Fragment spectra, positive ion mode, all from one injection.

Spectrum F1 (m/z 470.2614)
339.166	100.00 "C15H23N4O5+"
470.263	27.44 "C21H36N5O7+ precursor"
260.163	24.21
101.071	22.95 "C4H9N2O+"
243.136	22.18 "C14H17N3O+•"
242.151	17.19
183.115	12.99
340.171	12.84
211.111	10.53 "C15H15O+"
311.174	10.39 "C19H23N2O2+"
84.044	9.69 "C4H6NO+"
132.104	7.51
407.234	4.70
341.178	4.63
228.134	3.79
198.128	3.72
185.120	3.65
197.127	3.37
138.095	3.30
102.074	3.23
452.250	3.23
254.053	3.02
293.054	2.95
170.133	2.67
468.266	2.67
74.970	2.60
145.055	2.60
177.056	2.53
229.145	2.53
310.908	2.53
450.355	2.53
383.157	2.46
453.260	2.46
112.072	2.39
162.971	2.39
85.062	2.32
Result: C21H36N5O7+; most likely C21H35N5O7 as [M+H]+. No structure assigned. Class: Polypeptides. Retention time: 2.8 min.
Possible structures for C21H35N5O7 [M+H]+ (probability): CC(C)CC(NC(=O)C(CCC(N)=O)NC(=O)C(NC(=O)C1CCC(=O)N1)C(C)C)C(=O)O (in silico), p=0.12; CCC(C)C(NC(=O)C(CCC(N)=O)NC(=O)C(NC(=O)C1CCC(=O)N1)C(C)C)C(=O)O (in silico), p=0.07; other, p=0.81

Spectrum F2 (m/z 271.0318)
156.011	100.00 "C6H6NO2S+"
271.031	49.68 "C9H11N4O2S2+ precursor"
108.043	12.83
92.049	9.05 "C6H6N+"
157.014	7.25
116.028	3.28 "C3H6N3S+"
158.007	2.61
Result: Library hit: sulfamethizole; C9H10N4O2S2; [M+H]+; Cc1nnc(NS(=O)(=O)c2ccc(N)cc2)s1. Compound class: Benzene and substituted derivatives. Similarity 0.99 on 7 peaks. Retention time: 2.2 min.

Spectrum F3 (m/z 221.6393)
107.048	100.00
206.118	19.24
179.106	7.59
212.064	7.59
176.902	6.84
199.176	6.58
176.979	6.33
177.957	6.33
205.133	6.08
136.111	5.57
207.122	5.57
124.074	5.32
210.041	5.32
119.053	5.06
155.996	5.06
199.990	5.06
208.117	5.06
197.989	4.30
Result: Unassigned. Retention time: 2.6 min.

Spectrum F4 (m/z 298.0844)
198.022	100.00 "C8H8NO3S+"
134.060	39.48 "C8H8NO+"
298.084	34.08 "C12H16N3O4S+ precursor"
162.062	11.71
101.070	11.18 "C4H9N2O+"
215.050	7.24
108.044	6.32 "C6H6NO+"
135.064	4.74
102.079	4.34
256.898	4.08
197.973	3.81
199.022	3.81
150.049	3.42
261.973	3.29
174.990	3.03
200.007	3.03
273.065	3.03
107.024	2.89
156.011	2.89
109.101	2.76
136.074	2.76
167.997	2.63
235.997	2.63
250.933	2.50
256.072	2.50
85.102	2.37
240.950	2.24
Result: C12H16N3O4S+; most likely C12H15N3O4S as [M+H]+. No structure assigned. Retention time: 1.7 min.

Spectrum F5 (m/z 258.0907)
258.090	100.00 "C10H16N3O3S+ precursor"
156.011	80.91 "C6H6NO2S+"
103.086	20.45 "C4H11N2O+"
108.043	10.45 "C6H6NO+"
92.047	9.55
157.014	8.01
214.064	7.63 "C8H12N3O2S+ (C2H4O lost)"
85.074	4.85
197.130	3.88
158.004	2.82
173.035	2.13
101.063	2.10
243.130	2.03
110.053	1.96
207.019	1.68
Result: C10H16N3O3S+; most likely C10H15N3O3S as [M+H]+. No structure assigned. Class: Benzene and substituted derivatives. Retention time: 0.6 min.

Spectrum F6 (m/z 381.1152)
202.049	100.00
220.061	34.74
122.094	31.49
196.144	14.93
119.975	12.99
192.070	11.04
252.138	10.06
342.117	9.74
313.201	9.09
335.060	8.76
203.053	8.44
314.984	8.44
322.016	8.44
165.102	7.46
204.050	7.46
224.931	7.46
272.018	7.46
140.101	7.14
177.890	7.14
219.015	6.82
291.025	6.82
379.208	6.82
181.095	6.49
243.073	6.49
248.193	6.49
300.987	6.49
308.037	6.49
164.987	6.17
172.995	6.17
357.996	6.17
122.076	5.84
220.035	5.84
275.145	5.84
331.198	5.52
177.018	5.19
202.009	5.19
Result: Unassigned. Retention time: 0.8 min.

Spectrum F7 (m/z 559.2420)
303.170	100.00 "C17H23N2O3+"
180.101	78.91 "C10H14NO2+"
304.174	14.84
181.104	8.19
124.075	7.69 "C7H10NO+"
138.092	3.02
156.011	2.26
305.184	2.03
Result: Ion C33H36FN2O3S+; neutral C33H35FN2O3S, RDBE 17; structure open. Retention time: 3.7 min.

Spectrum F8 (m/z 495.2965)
495.297	100.00 "C28H39N4O4+ precursor"
225.091	10.49 "C15H13O2+"
466.269	9.80 "C27H36N3O4+ (CH3N lost)"
478.273	4.45
467.274	3.54
493.283	2.96
421.205	2.88
155.117	2.81 "C8H15N2O+"
253.087	2.62 "C19H11N+•"
129.136	2.47
213.086	2.22 "C9H13N2O4+"
112.111	2.18 "C7H14N+"
452.255	1.86 "C26H34N3O4+ (C2H5N lost)"
369.190	1.83 "C20H25N4O3+"
438.232	1.69
324.157	1.66
271.092	1.59
211.077	1.54
468.279	1.22
350.136	1.20
479.271	1.20
254.086	1.15
350.180	1.12
113.845	1.03
449.268	1.03
407.230	1.00 "C25H31N2O3+ (C3H8N2O lost)"
226.089	0.98
147.921	0.93
229.188	0.93
422.218	0.93
325.150	0.90
189.830	0.88
387.206	0.88 "C25H27N2O2+"
255.109	0.83 "C10H15N4O4+"
82.068	0.81
351.173	0.81 "C26H23O+"
Result: C28H39N4O4+; most likely C28H38N4O4 as [M+H]+. No structure assigned. Retention time: 2.3 min.
Possible structures for C28H38N4O4 [M+H]+ (probability): O=C1CC2NCCCNCCCCN(CCCN1)C(=O)CCc1ccc(O)c(c1)Oc1ccc2cc1 (in silico), p=0.08; O=C1CC2NCCCNCCCCN(CCCN1)C(=O)C(Cc1ccc(O)cc1)c1cc2ccc1O (in silico), p=0.03; other, p=0.89

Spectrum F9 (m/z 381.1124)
202.051	100.00
122.093	53.47 "C6H13NNa+"
220.062	46.68
203.051	8.54
123.097	6.17
339.044	5.85
150.014	5.38
274.037	5.06
331.205	5.06
188.079	4.75
140.027	4.59
209.889	4.43
379.277	4.43
140.104	4.27 "C6H15NNaO+"
171.954	4.11
349.001	3.96
83.084	3.80
211.114	3.80
266.043	3.80
301.156	3.80
358.324	3.80
170.933	3.64
288.137	3.64
120.973	3.48
158.011	3.48
293.169	3.32
119.975	3.16
344.906	3.16
234.931	3.01
272.858	3.01
204.046	2.85
314.063	2.85
332.068	2.85
224.136	2.69
237.036	2.69
265.136	2.69
Result: The ion is C12H26N2NaO6S2+. Class: Organic sulfuric acids and derivatives. Retention time: 0.9 min.

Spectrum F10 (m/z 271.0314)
156.011	100.00 "C6H6NO2S+"
271.032	48.95 "C9H11N4O2S2+ precursor"
108.044	14.60 "C6H6NO+"
92.049	13.20 "C6H6N+"
157.013	7.85
116.028	2.85 "C3H6N3S+"
158.008	2.82
Result: C9H10N4O2S2, seen as [M+H]+. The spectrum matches sulfamethizole, Cc1nnc(NS(=O)(=O)c2ccc(N)cc2)s1 (MSI level 2). Class: Benzenoids / Benzene and substituted derivatives. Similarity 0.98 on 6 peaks. Retention time: 2.2 min.

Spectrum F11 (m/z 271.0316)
156.011	100.00 "C6H6NO2S+"
271.031	48.66 "C9H11N4O2S2+ precursor"
108.044	14.93 "C6H6NO+"
92.049	12.35 "C6H6N+"
157.013	7.88
116.028	4.41 "C3H6N3S+"
158.007	2.92
Result: Putatively sulfamethizole (C9H10N4O2S2, [M+H]+): Cc1nnc(NS(=O)(=O)c2ccc(N)cc2)s1. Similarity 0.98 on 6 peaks. Retention time: 2.2 min.

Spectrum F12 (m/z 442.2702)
442.271	100.00 "C25H36N3O4+ precursor"
206.117	31.71 "C12H16NO2+"
205.133	6.99 "C12H17N2O+"
277.192	6.91 "C16H25N2O2+"
294.217	6.16 "C16H28N3O2+"
276.204	4.34
207.121	4.02
425.242	3.07 "C25H33N2O4+ (NH3 lost)"
223.144	2.36 "C12H19N2O2+"
440.252	2.00
295.220	1.99
220.135	1.51
107.048	1.49
149.059	1.36 "C9H9O2+"
426.246	1.29
278.191	1.14
147.043	1.08
424.263	0.75
427.250	0.75
Result: C25H36N3O4+; most likely C25H35N3O4 as [M+H]+. No structure assigned. Class: Phenols. Retention time: 2.6 min.
Possible structures for C25H35N3O4 [M+H]+ (probability): NCCCCN(CCCNC(=O)CCc1ccc(O)cc1)C(=O)CCc1ccc(O)cc1 (in silico), p=0.11; O=C(CCc1ccc(O)cc1)NCCCCNCCCNC(=O)CCc1ccc(O)cc1 (in silico), p=0.05; other, p=0.84

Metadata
Source: Homo sapiens
Acquired on: impact
Method: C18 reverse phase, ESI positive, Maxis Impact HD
Material: feces
Clinical group: healthy
Time: day 0
Extract: ethanol-water (9:1)
Dataset: Malawi Legume Study
